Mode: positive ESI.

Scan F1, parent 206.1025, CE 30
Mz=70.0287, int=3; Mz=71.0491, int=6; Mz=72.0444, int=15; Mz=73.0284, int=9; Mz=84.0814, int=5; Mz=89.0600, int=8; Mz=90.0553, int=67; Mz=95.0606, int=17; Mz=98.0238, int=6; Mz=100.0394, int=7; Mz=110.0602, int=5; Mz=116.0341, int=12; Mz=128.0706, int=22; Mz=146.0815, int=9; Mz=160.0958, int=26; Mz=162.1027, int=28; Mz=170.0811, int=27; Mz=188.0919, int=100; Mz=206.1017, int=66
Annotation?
Likely formula C8H15NO5 ([M+H]+, ion C8H16NO5+). (p = 0.98). tR 2.0 min.
Chance of each structure for C8H15NO5 [M+H]+: 0.12 3-[(2,3-dihydroxy-3-methylbutanoyl)amino]propanoic acid, CC(C)(O)C(O)C(=O)NCCC(=O)O; 0.05 3-[(2,4-dihydroxy-3-methylbutanoyl)amino]propanoic acid, CC(CO)C(O)C(=O)NCCC(=O)O; 0.83 none of these
Fragment ions: 71.0491: C4H7O+; 72.0444: C3H6NO+; 73.0284: C3H5O2+; 84.0814: C5H10N+; 89.0600: C4H9O2+; 90.0553: C3H8NO2+; 98.0238: C4H4NO2+; 100.0394: C4H6NO2+; 110.0602: C6H8NO+ loss of C2H8O4; 116.0341: C4H6NO3+ loss of C4H10O2; 128.0706: C6H10NO2+ loss of C2H6O3; 146.0815: C6H12NO3+ loss of C2H4O2; 170.0811: C8H12NO3+ loss of 2 H2O; 188.0919: C8H14NO4+ loss of H2O; 206.1017: C8H16NO5+ precursor

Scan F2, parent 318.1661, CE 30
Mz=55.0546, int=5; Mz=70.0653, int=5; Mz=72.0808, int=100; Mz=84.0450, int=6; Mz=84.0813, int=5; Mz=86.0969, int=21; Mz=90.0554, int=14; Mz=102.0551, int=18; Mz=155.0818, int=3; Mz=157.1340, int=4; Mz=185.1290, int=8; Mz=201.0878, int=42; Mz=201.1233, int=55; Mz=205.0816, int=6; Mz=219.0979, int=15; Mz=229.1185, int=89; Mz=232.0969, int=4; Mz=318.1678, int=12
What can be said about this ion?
Likely formula C13H23N3O6 ([M+H]+, ion C13H24N3O6+). (p = 0.98). tR 2.1 min.
Chance of each structure for C13H23N3O6 [M+H]+: 0.45 Val-Glu-Ala, CC(NC(=O)C(CCC(=O)O)NC(=O)C(N)C(C)C)C(=O)O; 0.07 Val-Ala-Glu, CC(NC(=O)C(N)C(C)C)C(=O)NC(CCC(=O)O)C(=O)O; 0.48 none of these
Fragment ions: 55.0546: C4H7+; 70.0653: C4H8N+; 72.0808: C4H10N+; 84.0450: C4H6NO+; 84.0813: C5H10N+; 86.0969: C5H12N+; 90.0554: C3H8NO2+; 102.0551: C4H8NO2+; 185.1290: C9H17N2O2+; 201.0878: C8H13N2O4+; 201.1233: C9H17N2O3+; 205.0816: C7H13N2O5+; 219.0979: C8H15N2O5+ loss of C5H9NO; 229.1185: C10H17N2O4+ loss of C3H7NO2; 318.1678: C13H24N3O6+ precursor

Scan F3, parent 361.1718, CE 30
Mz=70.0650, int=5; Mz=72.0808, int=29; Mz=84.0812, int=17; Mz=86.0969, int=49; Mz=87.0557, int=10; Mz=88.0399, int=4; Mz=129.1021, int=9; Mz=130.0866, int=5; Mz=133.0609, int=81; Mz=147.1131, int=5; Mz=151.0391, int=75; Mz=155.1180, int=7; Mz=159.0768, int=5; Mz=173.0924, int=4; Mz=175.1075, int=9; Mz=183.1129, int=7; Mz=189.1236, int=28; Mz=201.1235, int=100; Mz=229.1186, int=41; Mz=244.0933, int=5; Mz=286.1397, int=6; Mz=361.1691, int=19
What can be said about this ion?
Likely formula C14H24N4O7 ([M+H]+, ion C14H25N4O7+). (p = 0.96). tR 2.1 min.
Fragment ions: 70.0650: C4H8N+; 72.0808: C4H10N+; 84.0812: C5H10N+; 86.0969: C5H12N+; 87.0557: C3H7N2O+; 88.0399: C3H6NO2+; 129.1021: C6H13N2O+; 130.0866: C6H12NO2+; 133.0609: C4H9N2O3+; 147.1131: C6H15N2O2+; 151.0391: C8H7O3+; 155.1180: C8H15N2O+; 159.0768: C6H11N2O3+; 173.0924: C7H13N2O3+; 175.1075: C7H15N2O3+; 183.1129: C9H15N2O2+; 189.1236: C8H17N2O3+; 201.1235: C9H17N2O3+; 229.1186: C10H17N2O4+; 244.0933: C9H14N3O5+; 286.1397: C12H20N3O5+ loss of C2H5NO2; 361.1691: C14H25N4O7+ precursor

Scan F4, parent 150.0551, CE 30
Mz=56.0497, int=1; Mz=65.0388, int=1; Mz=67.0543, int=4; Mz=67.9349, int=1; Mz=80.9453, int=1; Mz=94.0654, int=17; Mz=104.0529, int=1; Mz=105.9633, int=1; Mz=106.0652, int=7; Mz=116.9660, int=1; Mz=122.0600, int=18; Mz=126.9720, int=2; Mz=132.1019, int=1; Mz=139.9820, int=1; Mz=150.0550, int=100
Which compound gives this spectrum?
Ion formula C8H8NO2+; adduct and structure open. Class: Pyridines and derivatives. (p = 1.00). tR 2.0 min.
Fragment ions: 67.0543: C5H7+ loss of C3HNO2; 94.0654: C6H8N+ loss of C2O2; 106.0652: C7H8N+ loss of CO2; 122.0600: C7H8NO+ loss of CO; 150.0550: C8H8NO2+ precursor

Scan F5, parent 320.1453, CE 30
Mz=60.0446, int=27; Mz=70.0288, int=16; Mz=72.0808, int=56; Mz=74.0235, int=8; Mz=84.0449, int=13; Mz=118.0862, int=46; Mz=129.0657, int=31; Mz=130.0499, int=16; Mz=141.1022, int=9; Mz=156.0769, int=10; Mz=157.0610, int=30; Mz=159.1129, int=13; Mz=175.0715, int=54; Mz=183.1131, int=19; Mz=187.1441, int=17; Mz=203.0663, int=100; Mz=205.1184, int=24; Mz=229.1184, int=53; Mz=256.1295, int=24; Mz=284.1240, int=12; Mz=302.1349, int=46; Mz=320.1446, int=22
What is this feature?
Likely formula C12H21N3O7 ([M+H]+, ion C12H22N3O7+). (p = 0.97). tR 2.0 min.
Fragment ions: 60.0446: C2H6NO+; 70.0288: C3H4NO+; 72.0808: C4H10N+; 74.0235: C2H4NO2+; 84.0449: C4H6NO+; 118.0862: C5H12NO2+; 129.0657: C5H9N2O2+; 130.0499: C5H8NO3+; 141.1022: C7H13N2O+; 156.0769: C6H10N3O2+; 157.0610: C6H9N2O3+; 159.1129: C7H15N2O2+; 175.0715: C6H11N2O4+; 183.1131: C9H15N2O2+; 187.1441: C9H19N2O2+; 203.0663: C7H11N2O5+; 205.1184: C8H17N2O4+; 229.1184: C10H17N2O4+ loss of C2H5NO3; 256.1295: C11H18N3O4+ loss of CH2O2 + H2O; 284.1240: C12H18N3O5+ loss of 2 H2O; 302.1349: C12H20N3O6+ loss of H2O; 320.1446: C12H22N3O7+ precursor

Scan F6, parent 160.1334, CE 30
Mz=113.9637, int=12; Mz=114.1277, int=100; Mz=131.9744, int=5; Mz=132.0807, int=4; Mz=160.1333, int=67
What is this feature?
Ion formula C8H18NO2+; adduct and structure open. (p = 1.00). tR 2.1 min.
Fragment ions: 114.1277: C7H16N+ loss of CH2O2; 160.1333: C8H18NO2+ precursor

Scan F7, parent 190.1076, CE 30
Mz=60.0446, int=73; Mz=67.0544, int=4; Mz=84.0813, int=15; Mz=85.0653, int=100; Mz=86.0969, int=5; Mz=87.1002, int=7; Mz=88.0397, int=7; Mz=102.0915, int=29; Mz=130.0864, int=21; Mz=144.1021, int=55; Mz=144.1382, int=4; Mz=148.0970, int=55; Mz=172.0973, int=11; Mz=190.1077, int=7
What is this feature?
Ion formula C8H16NO4+; adduct and structure open. (p = 1.00). tR 2.1 min.
Fragment ions: 60.0446: C2H6NO+; 84.0813: C5H10N+; 85.0653: C5H9O+; 86.0969: C5H12N+; 88.0397: C3H6NO2+; 102.0915: C5H12NO+ loss of C3H4O3; 130.0864: C6H12NO2+ loss of C2H4O2; 144.1021: C7H14NO2+ loss of CH2O2; 148.0970: C6H14NO3+ loss of C2H2O; 172.0973: C8H14NO3+ loss of H2O; 190.1077: C8H16NO4+ precursor

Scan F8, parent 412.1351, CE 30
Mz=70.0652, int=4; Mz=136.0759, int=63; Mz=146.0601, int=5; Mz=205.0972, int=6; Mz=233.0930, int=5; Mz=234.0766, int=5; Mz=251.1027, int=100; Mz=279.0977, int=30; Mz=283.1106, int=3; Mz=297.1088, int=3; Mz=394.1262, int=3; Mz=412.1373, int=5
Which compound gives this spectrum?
Likely formula C17H21N3O9 ([M+H]+, ion C17H22N3O9+). (p = 1.00). tR 2.2 min.
Chance of each structure for C17H21N3O9 [M+H]+: 0.48 Asp-Tyr-Asp, NC(CC(=O)O)C(=O)NC(Cc1ccc(O)cc1)C(=O)NC(CC(=O)O)C(=O)O; 0.52 none of these
Fragment ions: 136.0759: C8H10NO+; 146.0601: C9H8NO+; 205.0972: C11H13N2O2+; 233.0930: C12H13N2O3+; 234.0766: C12H12NO4+; 251.1027: C12H15N2O4+; 279.0977: C13H15N2O5+; 412.1373: C17H22N3O9+ precursor

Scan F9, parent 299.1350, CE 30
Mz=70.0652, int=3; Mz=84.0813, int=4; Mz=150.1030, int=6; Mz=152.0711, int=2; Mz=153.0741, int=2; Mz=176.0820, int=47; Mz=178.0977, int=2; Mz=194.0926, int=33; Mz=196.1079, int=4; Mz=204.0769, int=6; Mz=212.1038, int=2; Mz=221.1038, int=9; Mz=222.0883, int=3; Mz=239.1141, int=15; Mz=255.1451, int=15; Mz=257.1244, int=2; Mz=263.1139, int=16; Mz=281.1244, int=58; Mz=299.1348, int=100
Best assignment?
Likely formula C12H18N4O5 ([M+H]+, ion C12H19N4O5+). (p = 0.98). tR 2.0 min.
Fragment ions: 70.0652: C4H8N+; 84.0813: C5H10N+; 150.1030: C8H12N3+; 176.0820: C9H10N3O+; 178.0977: C9H12N3O+; 194.0926: C9H12N3O2+; 196.1079: C9H14N3O2+; 204.0769: C10H10N3O2+ loss of C2H9NO3; 221.1038: C10H13N4O2+ loss of C2H6O3; 222.0883: C10H12N3O3+ loss of C2H7NO2; 239.1141: C10H15N4O3+ loss of C2H4O2; 255.1451: C11H19N4O3+ loss of CO2; 263.1139: C12H15N4O3+ loss of 2 H2O; 281.1244: C12H17N4O4+ loss of H2O; 299.1348: C12H19N4O5+ precursor

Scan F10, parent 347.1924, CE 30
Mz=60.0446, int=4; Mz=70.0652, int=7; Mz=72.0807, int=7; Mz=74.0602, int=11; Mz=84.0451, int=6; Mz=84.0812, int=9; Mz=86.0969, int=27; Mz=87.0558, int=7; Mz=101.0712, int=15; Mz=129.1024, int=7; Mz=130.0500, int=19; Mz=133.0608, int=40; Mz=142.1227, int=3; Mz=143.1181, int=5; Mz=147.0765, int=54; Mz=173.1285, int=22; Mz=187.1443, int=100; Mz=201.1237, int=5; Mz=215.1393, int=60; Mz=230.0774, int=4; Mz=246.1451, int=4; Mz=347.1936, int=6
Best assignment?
Likely formula C14H26N4O6 ([M+H]+, ion C14H27N4O6+). Class: Polypeptides. (p = 0.98). tR 2.0 min.
Chance of each structure for C14H26N4O6 [M+H]+: 0.12 Thr-Leu-Asn, CC(C)CC(NC(=O)C(N)C(C)O)C(=O)NC(CC(N)=O)C(=O)O; 0.03 Thr-Ile-Asn, CCC(C)C(NC(=O)C(N)C(C)O)C(=O)NC(CC(N)=O)C(=O)O; 0.85 none of these
Fragment ions: 70.0652: C4H8N+; 72.0807: C4H10N+; 74.0602: C3H8NO+; 84.0451: C4H6NO+; 84.0812: C5H10N+; 86.0969: C5H12N+; 87.0558: C3H7N2O+; 101.0712: C4H9N2O+; 129.1024: C6H13N2O+; 130.0500: C5H8NO3+; 133.0608: C4H9N2O3+; 143.1181: C7H15N2O+; 147.0765: C5H11N2O3+; 173.1285: C8H17N2O2+; 187.1443: C9H19N2O2+; 201.1237: C9H17N2O3+; 215.1393: C10H19N2O3+; 230.0774: C8H12N3O5+; 246.1451: C10H20N3O4+; 347.1936: C14H27N4O6+ precursor

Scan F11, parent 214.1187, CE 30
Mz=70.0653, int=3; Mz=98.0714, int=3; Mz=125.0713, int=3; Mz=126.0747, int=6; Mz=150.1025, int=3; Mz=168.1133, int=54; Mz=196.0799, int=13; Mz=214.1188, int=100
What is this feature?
Likely formula C9H15N3O3 ([M+H]+, ion C9H16N3O3+). (p = 0.96). tR 2.0 min.
Fragment ions: 70.0653: C4H8N+; 98.0714: C4H8N3+; 125.0713: C6H9N2O+ loss of C3H7NO2; 150.1025: C8H12N3+ loss of CH2O2 + H2O; 168.1133: C8H14N3O+ loss of CH2O2; 214.1188: C9H16N3O3+ precursor

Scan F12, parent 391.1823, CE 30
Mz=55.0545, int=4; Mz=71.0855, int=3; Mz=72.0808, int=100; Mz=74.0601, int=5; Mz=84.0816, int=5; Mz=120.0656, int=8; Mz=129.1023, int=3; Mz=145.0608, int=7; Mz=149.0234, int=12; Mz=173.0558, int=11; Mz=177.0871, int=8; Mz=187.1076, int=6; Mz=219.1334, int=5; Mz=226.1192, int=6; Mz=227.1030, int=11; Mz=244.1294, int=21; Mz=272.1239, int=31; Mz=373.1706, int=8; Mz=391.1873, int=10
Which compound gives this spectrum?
Likely formula C15H26N4O8 ([M+H]+, ion C15H27N4O8+). (p = 1.00). tR 2.1 min.
Chance of each structure for C15H26N4O8 [M+H]+: 0.15 CC(C)C(NC(=O)C(CC(=O)O)NC(=O)CN)C(=O)NC(C(=O)O)C(C)O (in silico); 0.85 none of these
Fragment ions: 72.0808: C4H10N+; 74.0601: C3H8NO+; 84.0816: C5H10N+; 120.0656: C4H10NO3+; 145.0608: C5H9N2O3+; 149.0234: C8H5O3+; 173.0558: C6H9N2O4+; 177.0871: C6H13N2O4+; 187.1076: C8H15N2O3+; 219.1334: C9H19N2O4+; 226.1192: C10H16N3O3+; 227.1030: C10H15N2O4+; 244.1294: C10H18N3O4+; 272.1239: C11H18N3O5+; 391.1873: C15H27N4O8+ precursor

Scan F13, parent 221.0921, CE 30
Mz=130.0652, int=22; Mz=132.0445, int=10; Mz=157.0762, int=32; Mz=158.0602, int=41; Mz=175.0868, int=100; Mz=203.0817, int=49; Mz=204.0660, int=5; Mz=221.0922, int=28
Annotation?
Ion formula C11H13N2O3+; adduct and structure open. Class: Indoles and derivatives. (p = 1.00). tR 2.0 min.
Fragment ions: 130.0652: C9H8N+ loss of C2H5NO3; 132.0445: C8H6NO+ loss of C3H7NO2; 157.0762: C10H9N2+ loss of CH2O2 + H2O; 158.0602: C10H8NO+ loss of CH5NO2; 175.0868: C10H11N2O+ loss of CH2O2; 203.0817: C11H11N2O2+ loss of H2O; 204.0660: C11H10NO3+ loss of NH3; 221.0922: C11H13N2O3+ precursor

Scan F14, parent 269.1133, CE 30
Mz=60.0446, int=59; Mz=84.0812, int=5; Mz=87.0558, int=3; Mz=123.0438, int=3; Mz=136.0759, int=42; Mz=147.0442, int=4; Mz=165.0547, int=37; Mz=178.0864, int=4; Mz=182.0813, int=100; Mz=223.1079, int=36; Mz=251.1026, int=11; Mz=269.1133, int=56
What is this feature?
[M+H]+, C12H16N2O5, NC(CO)C(=O)NC(Cc1ccc(O)cc1)C(=O)O, Ser-Tyr [level 2]. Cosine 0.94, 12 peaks. tR 2.0 min.
Fragment ions: 60.0446: C2H6NO+; 87.0558: C3H7N2O+; 123.0438: C7H7O2+; 136.0759: C8H10NO+ tyrosine immonium; 147.0442: C9H7O2+; 165.0547: C9H9O3+ (*C(Cc1ccc(O)cc1)C(=O)O); 178.0864: C10H12NO2+ loss of C2H5NO3; 182.0813: C9H12NO3+ (*NC(Cc1ccc(O)cc1)C(=O)O); 223.1079: C11H15N2O3+ loss of CH2O2; 251.1026: C12H15N2O4+ loss of H2O; 269.1133: C12H17N2O5+ precursor

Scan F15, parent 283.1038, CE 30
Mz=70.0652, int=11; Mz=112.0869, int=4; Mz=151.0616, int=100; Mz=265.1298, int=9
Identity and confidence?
Likely formula C11H14N4O5 ([M+H]+, ion C11H15N4O5+). (p = 0.84). tR 2.2 min.
Fragment ions: 70.0652: C4H8N+; 151.0616: C6H7N4O+

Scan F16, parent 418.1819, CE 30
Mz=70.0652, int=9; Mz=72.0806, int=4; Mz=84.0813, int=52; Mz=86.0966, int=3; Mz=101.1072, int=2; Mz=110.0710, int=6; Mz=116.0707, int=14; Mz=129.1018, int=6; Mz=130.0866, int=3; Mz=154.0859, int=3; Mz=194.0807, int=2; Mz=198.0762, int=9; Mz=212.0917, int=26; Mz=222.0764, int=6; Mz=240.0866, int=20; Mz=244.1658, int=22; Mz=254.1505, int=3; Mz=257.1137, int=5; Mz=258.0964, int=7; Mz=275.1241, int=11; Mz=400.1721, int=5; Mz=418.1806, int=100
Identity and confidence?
Likely formula C17H27N3O9 ([M+H]+, ion C17H28N3O9+). Class: Carboxylic acids and derivatives. (p = 0.97). tR 2.1 min.
Fragment ions: 70.0652: C4H8N+; 72.0806: C4H10N+; 84.0813: C5H10N+; 86.0966: C5H12N+; 101.1072: C5H13N2+; 110.0710: C5H8N3+; 116.0707: C5H10NO2+; 129.1018: C6H13N2O+; 130.0866: C6H12NO2+; 154.0859: C8H12NO2+; 194.0807: C10H12NO3+; 198.0762: C9H12NO4+; 212.0917: C10H14NO4+; 222.0764: C11H12NO4+; 240.0866: C11H14NO5+; 244.1658: C11H22N3O3+; 254.1505: C12H20N3O3+; 257.1137: C11H17N2O5+; 258.0964: C11H16NO6+; 275.1241: C11H19N2O6+; 400.1721: C17H26N3O8+ loss of H2O; 418.1806: C17H28N3O9+ precursor

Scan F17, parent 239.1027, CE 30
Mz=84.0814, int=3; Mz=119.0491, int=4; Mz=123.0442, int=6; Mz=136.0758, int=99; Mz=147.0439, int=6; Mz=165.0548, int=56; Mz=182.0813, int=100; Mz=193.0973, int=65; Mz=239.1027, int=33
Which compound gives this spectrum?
Putatively Gly-Tyr (C11H14N2O4, [M+H]+): Oc1ccc(CC(N=C(O)CN)C(=O)O)cc1. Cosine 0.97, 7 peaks. tR 2.1 min.
Fragment ions: 119.0491: C8H7O+; 123.0442: C7H7O2+; 136.0758: C8H10NO+ tyrosine immonium; 147.0439: C9H7O2+ loss of C2H8N2O2; 165.0548: C9H9O3+ (*C(Cc1ccc(O)cc1)C(=O)O); 182.0813: C9H12NO3+ loss of C2H3NO; 193.0973: C10H13N2O2+ loss of CH2O2; 239.1027: C11H15N2O4+ precursor

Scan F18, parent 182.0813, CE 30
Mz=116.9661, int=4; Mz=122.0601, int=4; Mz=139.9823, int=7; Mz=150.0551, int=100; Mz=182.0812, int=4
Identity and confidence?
Ion formula C9H12NO3+; adduct and structure open. Class: Benzene and substituted derivatives. (p = 1.00). tR 2.0 min.
Fragment ions: 150.0551: C8H8NO2+ loss of CH4O; 182.0812: C9H12NO3+ precursor

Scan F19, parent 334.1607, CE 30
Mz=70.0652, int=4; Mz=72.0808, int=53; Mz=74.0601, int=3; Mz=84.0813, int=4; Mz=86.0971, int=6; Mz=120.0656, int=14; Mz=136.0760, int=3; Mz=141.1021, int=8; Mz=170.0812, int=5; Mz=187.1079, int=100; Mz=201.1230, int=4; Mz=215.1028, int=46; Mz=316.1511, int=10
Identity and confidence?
Likely formula C13H23N3O7 ([M+H]+, ion C13H24N3O7+). Class: Polypeptides. (p = 0.99). tR 2.0 min.
Chance of each structure for C13H23N3O7 [M+H]+: 0.49 Asp-Val-Thr, CC(C)C(NC(=O)C(N)CC(=O)O)C(=O)NC(C(=O)O)C(C)O; 0.51 none of these
Fragment ions: 70.0652: C4H8N+; 72.0808: C4H10N+; 84.0813: C5H10N+; 86.0971: C5H12N+; 120.0656: C4H10NO3+; 141.1021: C7H13N2O+; 170.0812: C8H12NO3+; 187.1079: C8H15N2O3+; 215.1028: C9H15N2O4+; 316.1511: C13H22N3O6+ loss of H2O

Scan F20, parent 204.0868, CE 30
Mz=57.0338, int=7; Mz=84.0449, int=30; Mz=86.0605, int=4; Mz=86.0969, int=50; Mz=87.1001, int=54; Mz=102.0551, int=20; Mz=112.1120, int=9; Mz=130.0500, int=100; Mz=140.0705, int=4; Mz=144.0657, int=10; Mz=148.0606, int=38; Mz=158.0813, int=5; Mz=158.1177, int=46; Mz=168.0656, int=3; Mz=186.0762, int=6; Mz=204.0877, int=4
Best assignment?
Likely formula C8H13NO5 ([M+H]+, ion C8H14NO5+). (p = 0.97). tR 2.2 min.
Chance of each structure for C8H13NO5 [M+H]+: 0.35 2-(propanoylamino)pentanedioic acid, CCC(=O)NC(CCC(=O)O)C(=O)O; 0.65 none of these
Fragment ions: 57.0338: C3H5O+; 84.0449: C4H6NO+; 86.0969: C5H12N+; 102.0551: C4H8NO2+; 130.0500: C5H8NO3+ loss of C3H6O2; 140.0705: C7H10NO2+ loss of CH2O2 + H2O; 144.0657: C6H10NO3+ loss of C2H4O2; 148.0606: C5H10NO4+ loss of C3H4O; 158.0813: C7H12NO3+ loss of CH2O2; 186.0762: C8H12NO4+ loss of H2O; 204.0877: C8H14NO5+ precursor

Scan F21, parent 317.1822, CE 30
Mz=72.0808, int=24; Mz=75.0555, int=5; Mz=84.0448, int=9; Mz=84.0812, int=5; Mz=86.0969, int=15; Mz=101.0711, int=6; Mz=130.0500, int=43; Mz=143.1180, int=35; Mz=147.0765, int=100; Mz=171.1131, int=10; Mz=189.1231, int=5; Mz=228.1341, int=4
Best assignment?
Likely formula C13H24N4O5 ([M+H]+, ion C13H25N4O5+). (p = 0.99). tR 2.2 min.
Chance of each structure for C13H24N4O5 [M+H]+: 0.17 Gly-Leu-Gln, CC(C)CC(NC(=O)CN)C(=O)NC(CCC(N)=O)C(=O)O; 0.12 Gly-Ile-Gln, CCC(C)C(NC(=O)CN)C(=O)NC(CCC(N)=O)C(=O)O; 0.71 none of these
Fragment ions: 72.0808: C4H10N+; 75.0555: C2H7N2O+; 84.0448: C4H6NO+; 84.0812: C5H10N+; 86.0969: C5H12N+; 101.0711: C4H9N2O+; 130.0500: C5H8NO3+; 143.1180: C7H15N2O+; 147.0765: C5H11N2O3+; 171.1131: C8H15N2O2+; 189.1231: C8H17N2O3+; 228.1341: C10H18N3O3+ loss of C3H7NO2

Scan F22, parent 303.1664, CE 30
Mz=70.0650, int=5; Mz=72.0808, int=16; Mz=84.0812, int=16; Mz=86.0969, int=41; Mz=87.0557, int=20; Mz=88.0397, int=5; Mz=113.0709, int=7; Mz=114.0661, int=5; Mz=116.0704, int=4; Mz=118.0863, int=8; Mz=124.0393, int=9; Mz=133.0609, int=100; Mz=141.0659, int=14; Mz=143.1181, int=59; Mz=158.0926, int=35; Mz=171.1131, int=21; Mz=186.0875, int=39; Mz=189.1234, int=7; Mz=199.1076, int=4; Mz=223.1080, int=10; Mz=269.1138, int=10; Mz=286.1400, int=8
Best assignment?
Likely formula C12H22N4O5 ([M+H]+, ion C12H23N4O5+). (p = 1.00). tR 2.1 min.
Fragment ions: 70.0650: C4H8N+; 72.0808: C4H10N+; 84.0812: C5H10N+; 86.0969: C5H12N+; 87.0557: C3H7N2O+; 88.0397: C3H6NO2+; 113.0709: C5H9N2O+; 114.0661: C4H8N3O+; 116.0704: C5H10NO2+; 118.0863: C5H12NO2+; 124.0393: C6H6NO2+; 133.0609: C4H9N2O3+; 141.0659: C6H9N2O2+; 143.1181: C7H15N2O+; 158.0926: C6H12N3O2+; 171.1131: C8H15N2O2+; 186.0875: C7H12N3O3+; 189.1234: C8H17N2O3+; 199.1076: C9H15N2O3+; 223.1080: C11H15N2O3+ loss of CH8N2O2; 286.1400: C12H20N3O5+ loss of NH3

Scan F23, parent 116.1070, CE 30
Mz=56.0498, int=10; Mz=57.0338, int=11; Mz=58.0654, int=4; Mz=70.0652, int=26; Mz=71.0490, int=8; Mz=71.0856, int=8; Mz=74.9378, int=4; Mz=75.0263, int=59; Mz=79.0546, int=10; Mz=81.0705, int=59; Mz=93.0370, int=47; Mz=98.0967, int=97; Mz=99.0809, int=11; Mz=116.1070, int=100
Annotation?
Ion formula C6H14NO+; adduct and structure open. (p = 1.00). tR 2.0 min.
Fragment ions: 56.0498: C3H6N+ loss of C3H8O; 57.0338: C3H5O+ loss of C3H9N; 58.0654: C3H8N+ loss of C3H6O; 70.0652: C4H8N+ loss of C2H6O; 71.0490: C4H7O+ loss of C2H7N; 71.0856: C5H11+ loss of CH3NO; 81.0705: C6H9+ loss of H2O + NH3; 98.0967: C6H12N+ loss of H2O; 99.0809: C6H11O+ loss of NH3; 116.1070: C6H14NO+ precursor

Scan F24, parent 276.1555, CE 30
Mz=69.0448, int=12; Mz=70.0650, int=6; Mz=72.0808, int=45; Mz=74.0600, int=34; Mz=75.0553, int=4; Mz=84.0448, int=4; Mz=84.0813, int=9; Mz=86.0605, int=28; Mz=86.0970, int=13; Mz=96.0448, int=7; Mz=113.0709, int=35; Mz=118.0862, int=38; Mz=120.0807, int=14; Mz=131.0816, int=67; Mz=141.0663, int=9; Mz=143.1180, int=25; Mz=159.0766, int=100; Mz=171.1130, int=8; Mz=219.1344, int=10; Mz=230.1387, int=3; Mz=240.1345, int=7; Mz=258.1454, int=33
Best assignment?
Likely formula C11H21N3O5 ([M+H]+, ion C11H22N3O5+). (p = 0.97). tR 2.1 min.
Chance of each structure for C11H21N3O5 [M+H]+: 0.29 Gly-Thr-Val, CC(C)C(NC(=O)C(NC(=O)CN)C(C)O)C(=O)O; 0.13 Ser-Ala-Val, CC(NC(=O)C(N)CO)C(=O)NC(C(=O)O)C(C)C; 0.03 Ala-Ser-Val, CC(N)C(=O)NC(CO)C(=O)NC(C(=O)O)C(C)C; 0.55 none of these
Fragment ions: 69.0448: C3H5N2+; 70.0650: C4H8N+; 72.0808: C4H10N+; 74.0600: C3H8NO+; 84.0813: C5H10N+; 86.0605: C4H8NO+; 86.0970: C5H12N+; 96.0448: C5H6NO+; 113.0709: C5H9N2O+; 118.0862: C5H12NO2+; 120.0807: C8H10N+; 131.0816: C5H11N2O2+; 141.0663: C6H9N2O2+; 143.1180: C7H15N2O+; 159.0766: C6H11N2O3+; 171.1130: C8H15N2O2+; 219.1344: C9H19N2O4+ loss of C2H3NO; 240.1345: C11H18N3O3+ loss of 2 H2O; 258.1454: C11H20N3O4+ loss of H2O

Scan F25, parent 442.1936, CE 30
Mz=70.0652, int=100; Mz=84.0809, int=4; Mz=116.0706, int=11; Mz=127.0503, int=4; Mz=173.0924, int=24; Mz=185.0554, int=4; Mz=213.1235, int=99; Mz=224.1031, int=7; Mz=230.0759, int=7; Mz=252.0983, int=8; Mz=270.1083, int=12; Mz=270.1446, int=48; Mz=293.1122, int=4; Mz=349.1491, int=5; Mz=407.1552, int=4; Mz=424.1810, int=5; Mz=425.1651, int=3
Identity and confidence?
Likely formula C18H27N5O8 ([M+H]+, ion C18H28N5O8+). (p = 1.00). tR 2.1 min.
Chance of each structure for C18H27N5O8 [M+H]+: 0.13 NC(CC(=O)NCC(=O)O)C(=O)NCC(=O)N1CCCC1C(=O)N1CCCC1C(=O)O (in silico); 0.03 NC(CC(=O)O)C(=O)NCC(=O)NCC(=O)N1CCCC1C(=O)N1CCCC1C(=O)O (in silico); 0.84 none of these
Fragment ions: 70.0652: C4H8N+; 116.0706: C5H10NO2+; 173.0924: C7H13N2O3+; 185.0554: C7H9N2O4+; 213.1235: C10H17N2O3+; 224.1031: C10H14N3O3+; 252.0983: C11H14N3O4+; 270.1083: C11H16N3O5+; 270.1446: C12H20N3O4+; 407.1552: C18H23N4O7+ loss of H2O + NH3

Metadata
Mass spectrometer: Thermo Q Exactive Orbitrap
Study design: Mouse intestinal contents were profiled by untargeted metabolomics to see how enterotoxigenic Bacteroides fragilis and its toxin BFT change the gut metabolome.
Run details: run type: pooled QC; chromatography: Reversed phase; Thermo Hypersil GOLD aQ (100 x 2.1mm,1.9um); material: Feces
Dataset: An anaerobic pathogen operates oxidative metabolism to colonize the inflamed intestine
